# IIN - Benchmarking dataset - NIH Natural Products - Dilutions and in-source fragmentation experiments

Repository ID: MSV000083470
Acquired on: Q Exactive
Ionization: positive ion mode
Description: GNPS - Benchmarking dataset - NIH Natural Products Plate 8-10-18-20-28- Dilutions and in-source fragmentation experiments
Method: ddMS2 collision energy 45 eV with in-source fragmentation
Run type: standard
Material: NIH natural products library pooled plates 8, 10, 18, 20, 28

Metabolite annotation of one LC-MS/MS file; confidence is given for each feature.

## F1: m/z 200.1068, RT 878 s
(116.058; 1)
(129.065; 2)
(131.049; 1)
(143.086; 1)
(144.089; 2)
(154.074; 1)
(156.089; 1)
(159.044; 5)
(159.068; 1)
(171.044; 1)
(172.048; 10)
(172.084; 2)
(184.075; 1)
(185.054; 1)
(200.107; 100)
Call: No confident match or formula.

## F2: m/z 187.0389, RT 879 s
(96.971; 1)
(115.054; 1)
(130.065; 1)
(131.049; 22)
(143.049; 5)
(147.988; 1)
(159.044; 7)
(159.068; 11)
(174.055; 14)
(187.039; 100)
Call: Ion C11H7O3+, likely [M+H]+ of C11H6O3; structure open.
Assigned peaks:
m/z 115.054 C9H7+ (loss of C2O3)
m/z 131.049 C9H7O+ (loss of C2O2)
m/z 143.049 C10H7O+ (loss of CO2)
m/z 159.044 C10H7O2+ (loss of CO)
m/z 187.039 precursor
Chance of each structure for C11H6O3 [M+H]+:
0.22 Psoralen, O=c1ccc2cc3ccoc3cc2o1
0.11 angelicin, O=c1ccc2ccc3occc3c2o1
0.09 Pseudoisopsoralen, O=c1ccc2ccc3ccoc3c2o1
0.07 pyrano[3,2-b][1]benzofuran-2-one, O=c1ccc2oc3ccccc3c2o1
0.05 O=c1cc2ccoc3ccoc(c1)c23
0.46 none of these

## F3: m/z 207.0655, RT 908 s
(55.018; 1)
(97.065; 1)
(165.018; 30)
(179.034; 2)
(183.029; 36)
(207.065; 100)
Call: No confident match or formula.

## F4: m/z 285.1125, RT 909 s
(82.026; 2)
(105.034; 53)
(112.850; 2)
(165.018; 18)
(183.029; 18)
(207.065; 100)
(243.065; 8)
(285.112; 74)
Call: Ion C17H17O4+, likely [M+H]+ of C17H16O4; structure open.
Assigned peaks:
m/z 105.034 C7H5O+
m/z 165.018 C8H5O4+
m/z 207.065 C11H11O4+ (loss of C6H6)
m/z 243.065 C14H11O4+ (loss of C3H6)
m/z 285.112 precursor

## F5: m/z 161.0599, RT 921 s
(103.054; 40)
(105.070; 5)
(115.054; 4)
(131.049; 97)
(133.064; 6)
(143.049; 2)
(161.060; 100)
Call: The ion is C10H9O2+.
Assigned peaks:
m/z 103.054 C8H7+ (loss of C2H2O2)
m/z 105.070 C8H9+ (loss of C2O2)
m/z 115.054 C9H7+ (loss of CH2O2)
m/z 131.049 C9H7O+ (loss of CH2O)
m/z 133.064 C9H9O+ (loss of CO)
m/z 161.060 precursor

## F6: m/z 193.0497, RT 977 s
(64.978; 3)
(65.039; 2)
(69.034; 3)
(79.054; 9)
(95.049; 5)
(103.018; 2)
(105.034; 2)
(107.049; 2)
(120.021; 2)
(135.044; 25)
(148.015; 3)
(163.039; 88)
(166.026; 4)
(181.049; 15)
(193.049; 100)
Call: The ion is C10H9O4+.
Assigned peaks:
m/z 79.054 C6H7+
m/z 95.049 C6H7O+ (loss of C4H2O3)
m/z 135.044 C8H7O2+ (loss of C2H2O2)
m/z 163.039 C9H7O3+ (loss of CH2O)
m/z 193.049 precursor

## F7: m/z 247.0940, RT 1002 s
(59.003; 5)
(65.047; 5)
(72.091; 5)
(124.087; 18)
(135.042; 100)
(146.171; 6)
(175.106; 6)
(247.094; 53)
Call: The ion is C12H16NaO4+.
Assigned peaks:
m/z 135.042 C6H8NaO2+
m/z 247.094 precursor

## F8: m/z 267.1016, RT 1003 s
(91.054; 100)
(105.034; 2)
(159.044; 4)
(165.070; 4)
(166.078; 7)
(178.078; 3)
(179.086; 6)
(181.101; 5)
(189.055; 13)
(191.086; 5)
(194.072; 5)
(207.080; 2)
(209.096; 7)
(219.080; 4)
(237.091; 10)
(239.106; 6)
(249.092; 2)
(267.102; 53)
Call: The ion is C17H15O3+.
Assigned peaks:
m/z 91.054 C7H7+
m/z 159.044 C10H7O2+
m/z 179.086 C14H11+ (loss of C3H4O3)
m/z 181.101 C14H13+ (loss of C3H2O3)
m/z 189.055 C11H9O3+ (loss of C6H6)
m/z 191.086 C15H11+ (loss of C2H4O3)
m/z 209.096 C15H13O+ (loss of C2H2O2)
m/z 237.091 C16H13O2+ (loss of CH2O)
m/z 239.106 C16H15O2+ (loss of CO)
m/z 267.102 precursor

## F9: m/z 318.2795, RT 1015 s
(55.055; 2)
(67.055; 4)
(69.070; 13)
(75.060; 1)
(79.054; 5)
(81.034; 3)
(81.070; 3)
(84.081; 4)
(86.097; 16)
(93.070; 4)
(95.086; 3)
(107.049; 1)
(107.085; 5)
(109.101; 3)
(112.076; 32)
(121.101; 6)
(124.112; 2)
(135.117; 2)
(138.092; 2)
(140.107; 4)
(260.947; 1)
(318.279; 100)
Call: The ion is C21H36NO+.
Assigned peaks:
m/z 55.055 C4H7+
m/z 67.055 C5H7+
m/z 69.070 C5H9+
m/z 79.054 C6H7+
m/z 81.034 C5H5O+
m/z 81.070 C6H9+
m/z 84.081 C5H10N+
m/z 86.097 C5H12N+
m/z 93.070 C7H9+
m/z 95.086 C7H11+
m/z 107.049 C7H7O+
m/z 107.085 C8H11+
m/z 109.101 C8H13+
m/z 112.076 C6H10NO+
m/z 121.101 C9H13+
m/z 124.112 C8H14N+
m/z 135.117 C10H15+
m/z 138.092 C8H12NO+
m/z 140.107 C8H14NO+
m/z 318.279 precursor
